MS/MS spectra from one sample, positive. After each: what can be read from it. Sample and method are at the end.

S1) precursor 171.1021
**S above 30% of base peak** 69.071 [C5H9+],111.081 [C7H11O+ loss of C2H4O2],83.086 [C6H11+ loss of C3H4O3],153.128
**M 10-30%** 135.117,125.133,107.086 [C8H11+ loss of CH2O2 + H2O],93.071 [C7H9+ loss of C2H6O3],97.102 [C7H13+ loss of C2H2O3],125.097 [C8H13O+ loss of CH2O2],97.065 [C6H9O+ loss of C3H6O2],57.071 [C4H9+],153.092 [C9H13O2+ loss of H2O],95.086 [C7H11+ loss of C2H4O3],55.055 [C4H7+]
**W below 10%** 81.071 [C6H9+ loss of C3H6O3],111.045 [C6H7O2+ loss of C3H8O],109.102 [C8H13+ loss of CH2O3]
Result: Ion C9H15O3+, likely [M+H]+ of C9H14O3; structure open. Retention time: 1081 s.
Structure candidates for C9H14O3 [M+H]+, most likely first: 4-hydroxybut-2-enyl 2-methylbut-2-enoate, CC=C(C)C(=O)OCC=CCO (18%); [(Z)-hex-2-enyl] 2-oxopropanoate, CCCC=CCOC(=O)C(C)=O (4%); not listed (78%)

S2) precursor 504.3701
**S above 30% of base peak** 441.338 [C29H45O3+ loss of CH5NO2],207.175 [C14H23O+],487.344 [C30H47O5+ loss of NH3],451.322 [C30H43O3+ loss of 2 H2O + NH3],189.165 [C14H21+],469.334 [C30H45O4+ loss of H2O + NH3],217.159 [C15H21O+],423.327 [C29H43O2+ loss of CH7NO3],433.311 [C30H41O2+ loss of H9NO3],405.317 [C29H41O+ loss of CH9NO4],161.133 [C12H17+],109.102 [C8H13+],149.133 [C11H17+],187.149 [C14H19+]
**M 10-30%** 175.149 [C13H19+],201.165 [C15H21+],233.155 [C15H21O2+],149.097 [C10H13O+]
Result: Composition C30H50NO5+; not identified further. Retention time: 1082 s.

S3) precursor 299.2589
**S above 30% of base peak** 95.086 [C7H11+],83.086 [C6H11+],69.071 [C5H9+],109.102 [C8H13+],97.102 [C7H13+],81.071 [C6H9+],121.102 [C9H13+],89.061,133.101 [C10H13+],123.118 [C9H15+],111.118 [C8H15+],93.071 [C7H9+],107.086 [C8H11+],57.071 [C4H9+],119.086 [C9H11+],67.055 [C5H7+],71.086 [C5H11+],147.117 [C11H15+]
Result: Composition C18H35O3+; not identified further. Retention time: 1084 s.

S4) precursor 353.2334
**S above 30% of base peak** 289.218 [C19H29O2+ loss of CH2O2 + H2O],149.133 [C11H17+],95.086 [C7H11+],123.081 [C8H11O+]
**M 10-30%** 139.112 [C9H15O+],123.118 [C9H15+],81.071 [C6H9+],157.102 [C12H13+],299.202 [C20H27O2+ loss of 3 H2O],109.102 [C8H13+],135.118 [C10H15+],271.171 [C18H23O2+ loss of C2H10O3],121.102 [C9H13+],107.086 [C8H11+],97.066 [C6H9O+],335.237,317.211,69.071 [C5H9+]
Result: Ion C20H33O5+, likely [M+H]+ of C20H32O5; structure open. Class: Prenol lipids. Retention time: 1084 s.

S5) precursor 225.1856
**S above 30% of base peak** 189.165 [C14H21+ loss of 2 H2O],95.086 [C7H11+],109.102 [C8H13+],81.071 [C6H9+],69.071 [C5H9+],133.102,123.118 [C9H15+],149.133 [C11H17+ loss of C3H8O2],83.086 [C6H11+],107.086 [C8H11+],119.086 [C9H11+],97.102 [C7H13+],207.175 [C14H23O+ loss of H2O],67.055 [C5H7+],147.117 [C11H15+ loss of C3H10O2],93.071 [C7H9+],121.102 [C9H13+]
**M 10-30%** 137.097 [C9H13O+ loss of C5H12O]
Result: Composition C14H25O2+; not identified further. Retention time: 1084 s.

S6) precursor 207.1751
**S above 30% of base peak** 207.175 [precursor],189.165 [C14H21+ loss of H2O],109.102 [C8H13+ loss of C6H10O]
**M 10-30%** 95.086 [C7H11+],147.118 [C11H15+ loss of C3H8O],133.102 [C10H13+ loss of C4H10O],119.086 [C9H11+ loss of C5H12O],149.134 [C11H17+ loss of C3H6O],107.086 [C8H11+],81.071 [C6H9+],123.118 [C9H15+ loss of C5H8O],161.133 [C12H17+ loss of C2H6O],135.117 [C10H15+ loss of C4H8O],67.055 [C5H7+],121.102 [C9H13+ loss of C5H10O],105.071 [C8H9+]
**W below 10%** 137.097 [C9H13O+ loss of C5H10],93.071 [C7H9+]
Result: Composition C14H23O+; not identified further. Possibly an in-source product of S2. Retention time: 1086 s.

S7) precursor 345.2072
**S above 30% of base peak** 165.092 [C10H13O2+],75.027,203.108 [C13H15O2+]
**M 10-30%** 95.086 [C7H11+],109.102 [C8H13+],81.071 [C6H9+],231.139 [C15H19O2+],177.091 [C11H13O2+],207.175 [C14H23O+],98.985,133.102 [C10H13+],149.097 [C10H13O+],93.071 [C7H9+],205.124 [C13H17O2+],189.164 [C14H21+],147.118 [C11H15+],219.138 [C14H19O2+],121.102 [C9H13+]
Result: Composition C21H29O4+; not identified further. Retention time: 1086 s.

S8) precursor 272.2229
**S above 30% of base peak** 237.186 [C15H25O2+ loss of H2O + NH3],191.180 [C14H23+ loss of CH7NO3],109.102 [C8H13+],219.175 [C15H23O+ loss of 2 H2O + NH3]
**M 10-30%** 95.086 [C7H11+],107.086 [C8H11+],177.165 [C13H21+ loss of C2H9NO3],121.102 [C9H13+],161.133 [C12H17+],179.143,113.060 [C6H9O2+]
**W below 10%** 135.117 [C10H15+],69.071,85.066,111.081 [C7H11O+],151.112,201.164,163.149 [C12H19+]
Result: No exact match. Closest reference: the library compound, C=CC(C)(O)CCC=C(C)C1CC=C(C)C(=O)O1 ([M+NH4]+ 268.1907), shifted by +4.0313 (+H4). Ion C15H30NO3+, neutral C15H26O3. The link is tentative. Retention time: 1087 s.

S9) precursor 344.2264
**S above 30% of base peak** 75.027 [C3H7S+],207.175 [C14H23O+],298.221 [C17H32NOS+ loss of CH2O2],189.165 [C14H21+],92.054 [C3H10NS+]
**M 10-30%** 109.102 [C8H13+],95.086 [C7H11+],81.071 [C6H9+],165.092 [C10H13O2+],89.061,133.087
**W below 10%** 326.216 [C18H32NO2S+ loss of H2O],225.186 [C14H25O2+],147.117 [C11H15+],98.985,107.086 [C8H11+],161.133 [C12H17+],97.102 [C7H13+]
Result: Ion C18H34NO3S+, likely [M+H]+ of C18H33NO3S; structure open. Retention time: 1087 s.

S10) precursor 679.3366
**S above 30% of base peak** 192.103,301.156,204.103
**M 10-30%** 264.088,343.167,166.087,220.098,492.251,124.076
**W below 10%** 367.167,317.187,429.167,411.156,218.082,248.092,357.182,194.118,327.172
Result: Not annotated. Retention time: 1090 s.

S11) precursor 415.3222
**S above 30% of base peak** 397.311 [C27H41O2+ loss of H2O],159.117 [C12H15+],95.086 [C7H11+],119.086 [C9H11+],161.133 [C12H17+],109.102 [C8H13+]
**M 10-30%** 255.211 [C19H27+],81.071 [C6H9+],147.117 [C11H15+],173.133 [C13H17+],213.164 [C16H21+],135.117 [C10H15+],145.101 [C11H13+],121.102 [C9H13+],97.102 [C7H13+],133.102 [C10H13+],379.302 [C27H39O+ loss of 2 H2O],107.086 [C8H11+]
Result: Composition C27H43O3+; not identified further. Retention time: 1091 s.

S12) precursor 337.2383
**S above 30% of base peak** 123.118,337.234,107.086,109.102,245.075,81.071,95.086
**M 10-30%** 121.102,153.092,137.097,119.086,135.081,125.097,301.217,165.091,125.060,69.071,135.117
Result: Unassigned. Retention time: 1092 s.

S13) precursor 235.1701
**S above 30% of base peak** 235.170 [precursor]
**M 10-30%** 95.086 [C7H11+],217.160 [C15H21O+ loss of H2O],121.102 [C9H13+],217.195,179.107 [C11H15O2+ loss of C4H8],81.071 [C6H9+],109.102 [C8H13+],135.117 [C10H15+],57.071 [C4H9+],107.086 [C8H11+],189.165 [C14H21+ loss of CH2O2],147.118 [C11H15+ loss of C4H8O2],133.102 [C10H13+],93.071 [C7H9+]
**W below 10%** 175.149 [C13H19+ loss of C2H4O2],67.055 [C5H7+],161.133 [C12H17+ loss of C3H6O2]
Result: Composition C15H23O2+; not identified further. Retention time: 1093 s.

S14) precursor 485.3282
**S above 30% of base peak** 149.097 [C10H13O+],439.323,467.318 [C30H43O4+ loss of H2O]
**M 10-30%** 233.155 [C15H21O2+],185.133 [C14H17+],221.155,135.118 [C10H15+],95.086 [C7H11+],421.313 [C29H41O2+ loss of CH2O2 + H2O],187.149 [C14H19+],199.149 [C15H19+],217.160 [C15H21O+],173.133 [C13H17+],145.102 [C11H13+],147.117 [C11H15+],175.149 [C13H19+],107.086 [C8H11+],133.102 [C10H13+]
Result: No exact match. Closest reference: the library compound, C=C(C)C1CCC2(C(=O)O)CCC3(C)C(CCC4C5(C)CCC(=O)C(C)(C)C5C(O)CC43C)C12 ([M+H]+ 471.3469), shifted by +13.9793 (+O -H2). Formula C30H44O5, [M+H]+. The scaffold is a hypothesis. Retention time: 1097 s.

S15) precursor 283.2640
**S above 30% of base peak** 89.061,95.086 [C7H11+],109.102 [C8H13+],81.071 [C6H9+],69.071 [C5H9+],83.086 [C6H11+],121.102 [C9H13+],133.087,107.086 [C8H11+],135.117 [C10H15+],97.102 [C7H13+],71.087 [C5H11+],123.117 [C9H15+],93.071 [C7H9+],283.266 [precursor],97.066 [C6H9O+],67.055 [C5H7+]
**M 10-30%** 57.071 [C4H9+]
Result: Ion C18H35O2+, likely [M+H]+ of C18H34O2; structure open. Retention time: 1100 s.

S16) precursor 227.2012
**S above 30% of base peak** 69.071 [C5H9+],95.086 [C7H11+],135.117,121.102 [C9H13+],98.985,83.086 [C6H11+],57.071 [C4H9+],97.102 [C7H13+],109.102 [C8H13+],81.071 [C6H9+],85.066 [C5H9O+],107.086 [C8H11+],93.071 [C7H9+],149.133 [C11H17+ loss of C3H10O2],71.087 [C5H11+],191.180 [C14H23+ loss of 2 H2O],123.081 [C8H11O+],149.096
Result: Ion C14H27O2+, likely [M+H]+ of C14H26O2; structure open. Retention time: 1100 s.

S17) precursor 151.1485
**S above 30% of base peak** 107.086 [C8H11+ loss of C3H8],151.149 [precursor],95.086 [C7H11+ loss of C4H8],109.102 [C8H13+ loss of C3H6],109.066,81.071 [C6H9+ loss of C5H10],93.071 [C7H9+ loss of C4H10],105.071
**M 10-30%** 123.117 [C9H15+ loss of C2H4],133.102,123.081,89.060,67.055 [C5H7+ loss of C6H12],57.071 [C4H9+ loss of C7H10],91.055,133.065,95.050
**W below 10%** 79.055 [C6H7+ loss of C5H12]
Result: Composition C11H19+; not identified further. Retention time: 1101 s.

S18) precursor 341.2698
**S above 30% of base peak** 95.086 [C7H11+],81.071 [C6H9+],109.102 [C8H13+],121.102 [C9H13+],83.086 [C6H11+],123.117 [C9H15+],69.071 [C5H9+],161.097,137.133 [C10H17+],107.086 [C8H11+],179.107 [C11H15O2+],149.133 [C11H17+],97.102 [C7H13+],135.117 [C10H15+],166.087,57.071 [C4H9+],111.117 [C8H15+]
**M 10-30%** 133.102 [C10H13+]
Result: Level 3: related to FA 20:3, with +H2O2 (+34.0055 Da). Formula C20H36O4, [M+H]+. Treat the relationship as a lead only. Retention time: 1102 s.

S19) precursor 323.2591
**S above 30% of base peak** 95.086 [C7H11+],161.097 [C11H13O+],81.071 [C6H9+],109.102 [C8H13+],121.102 [C9H13+],83.086 [C6H11+],69.071 [C5H9+],107.086 [C8H11+],123.117 [C9H15+],133.102 [C10H13+],149.133 [C11H17+],119.086 [C9H11+],135.118 [C10H15+]
**M 10-30%** 165.092 [C10H13O2+],179.107 [C11H15O2+],93.071 [C7H9+],147.117 [C11H15+],137.097 [C9H13O+]
Result: Level 3: related to FA 20:4, with +H2O (+18.0106 Da). That gives C20H35O3+. Most simply water added: a hydrated form, or a less dehydrated ion of the same compound, position undetermined. The link is tentative. Retention time: 1103 s.

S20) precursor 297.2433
**S above 30% of base peak** 107.050 [C7H7O+],149.060,223.097
**M 10-30%** 163.112 [C11H15O+]
**W below 10%** 117.055 [C5H9O3+],95.086,81.071,121.065,109.102,279.233
Result: Composition C18H33O3+; not identified further. Retention time: 1103 s.

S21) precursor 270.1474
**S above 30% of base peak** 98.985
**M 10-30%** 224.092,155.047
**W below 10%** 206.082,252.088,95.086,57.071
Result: No confident match or formula. Retention time: 1103 s.

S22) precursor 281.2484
**S above 30% of base peak** 95.086 [C7H11+],109.102 [C8H13+],81.071 [C6H9+],121.102 [C9H13+],71.087 [C5H11+],57.071 [C4H9+],83.086 [C6H11+],123.117 [C9H15+],107.086 [C8H11+],69.071 [C5H9+],123.081 [C8H11O+]
**M 10-30%** 67.055 [C5H7+],99.045 [C5H7O2+],97.102 [C7H13+],135.118 [C10H15+],245.228 [C18H29+ loss of 2 H2O],149.133 [C11H17+],93.071 [C7H9+]
Result: Composition C18H33O2+; not identified further. Retention time: 1104 s.

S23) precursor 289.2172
**S above 30% of base peak** 243.212 [C18H27+ loss of CH2O2],271.207 [C19H27O+ loss of H2O]
**M 10-30%** 95.086 [C7H11+],253.196 [C19H25+ loss of 2 H2O],161.133 [C12H17+],289.218 [precursor],147.117 [C11H15+],109.102 [C8H13+],123.117 [C9H15+]
**W below 10%** 81.071 [C6H9+],97.102 [C7H13+],133.101 [C10H13+],159.117 [C12H15+],187.148 [C14H19+],173.133 [C13H17+],193.123 [C12H17O2+ loss of C7H12],83.087 [C6H11+],135.118 [C10H15+]
Result: Composition C19H29O2+; not identified further. Retention time: 1106 s.

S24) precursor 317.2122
**S above 30% of base peak** 243.212 [C18H27+ loss of C2H2O3]
**M 10-30%** 135.117 [C10H15+],95.086 [C7H11+],161.133 [C12H17+],81.071 [C6H9+],121.102 [C9H13+],147.118 [C11H15+],109.102 [C8H13+],107.086 [C8H11+]
**W below 10%** 93.071 [C7H9+],149.134 [C11H17+],271.207 [C19H27O+ loss of CH2O2],97.102 [C7H13+],69.071 [C5H9+],133.102 [C10H13+],187.149 [C14H19+],83.086 [C6H11+],253.196 [C19H25+ loss of CH2O2 + H2O]
Result: Composition C20H29O3+; not identified further. Retention time: 1106 s.

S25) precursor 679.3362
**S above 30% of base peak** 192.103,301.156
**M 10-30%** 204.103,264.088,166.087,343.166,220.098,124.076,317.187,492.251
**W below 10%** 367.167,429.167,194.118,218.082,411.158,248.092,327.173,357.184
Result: No annotation. Retention time: 1107 s.

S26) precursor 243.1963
**S above 30% of base peak** 189.164 [C14H21+ loss of 3 H2O],95.086 [C7H11+],109.102 [C8H13+],81.071 [C6H9+],147.117 [C11H15+ loss of C3H12O3],133.102 [C10H13+],161.133 [C12H17+ loss of C2H10O3],97.102 [C7H13+],69.071 [C5H9+],207.176 [C14H23O+ loss of 2 H2O],119.086 [C9H11+],83.086 [C6H11+],123.118 [C9H15+]
**M 10-30%** 57.071 [C4H9+],107.086 [C8H11+],121.102 [C9H13+],71.086 [C5H11+],135.117
Result: Composition C14H27O3+; not identified further. Retention time: 1107 s.

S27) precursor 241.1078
**S above 30% of base peak** 107.050 [C7H7O+]
**M 10-30%** 181.123,69.071 [C5H9+],121.102 [C9H13+],95.086 [C7H11+],109.102 [C8H13+],81.071 [C6H9+],57.071 [C4H9+]
**W below 10%** 87.081 [C5H11O+],107.086 [C8H11+],83.087 [C6H11+],97.102 [C7H13+],135.118 [C10H15+],163.149,117.055 [C5H9O3+],93.071 [C7H9+],187.149,67.055 [C5H7+]
Result: Ion C12H17O5+, likely [M+H]+ of C12H16O5; structure open. Retention time: 1109 s.

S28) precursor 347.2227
**S above 30% of base peak** 165.092 [C10H13O2+],203.107 [C13H15O2+],347.221 [precursor]
**M 10-30%** 329.218,311.201 [C21H27O2+ loss of 2 H2O],177.092 [C11H13O2+],217.123 [C14H17O2+],205.123 [C13H17O2+],177.128 [C12H17O+],301.229,81.071 [C6H9+],95.086 [C7H11+],191.107 [C12H15O2+],149.097 [C10H13O+],107.086 [C8H11+],175.112 [C12H15O+],159.117 [C12H15+]
**W below 10%** 93.071 [C7H9+]
Result: Ion C21H31O4+, likely [M+H]+ of C21H30O4; structure open. Retention time: 1111 s.
Structure candidates for C21H30O4 [M+H]+, most likely first: Cc1c(C)c2c(c(C)c1O)C=CC(C)(CCCC(C)CCC(=O)O)O2 (in silico) (13%); not listed (87%)

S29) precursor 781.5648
**S above 30% of base peak** 355.264 [C24H35O2+]
**M 10-30%** 373.275 [C24H37O3+],391.285 [C24H39O4+],337.254 [C24H33O+],159.118 [C12H15+]
**W below 10%** 161.133 [C12H17+],319.243 [C24H31+],173.133 [C13H17+],175.149 [C13H19+],147.118 [C11H15+],356.267,81.071 [C6H9+],213.165 [C16H21+],181.123 [C11H17O2+],207.139 [C13H19O2+],193.123,145.102,199.149
Result: Composition C48H77O8+; not identified further. Class: Steroids and steroid derivatives. Retention time: 1112 s.
Structure candidates for C24H38O4 [2M+H]+, most likely first: CC(CCC(=O)O)C1CCC2C3CC(=O)C4CC(O)CCC4(C)C3CCC12C (30%); 3beta,7beta-Dihydroxychol-5-en-24-oic Acid, CC(CCC(=O)O)C1CCC2C3C(O)C=C4CC(O)CCC4(C)C3CCC12C (9%); not listed (61%)

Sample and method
Sample origin: Mus musculus
Acquired on: Q-Exactive
Study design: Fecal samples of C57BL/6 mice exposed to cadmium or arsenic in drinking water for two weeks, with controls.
Method: nanoLC Q-Exactive positive DDA
Material: feces
Time: 2 weeks exposure
Strain: C57BL/6
Medium: drinking water
Data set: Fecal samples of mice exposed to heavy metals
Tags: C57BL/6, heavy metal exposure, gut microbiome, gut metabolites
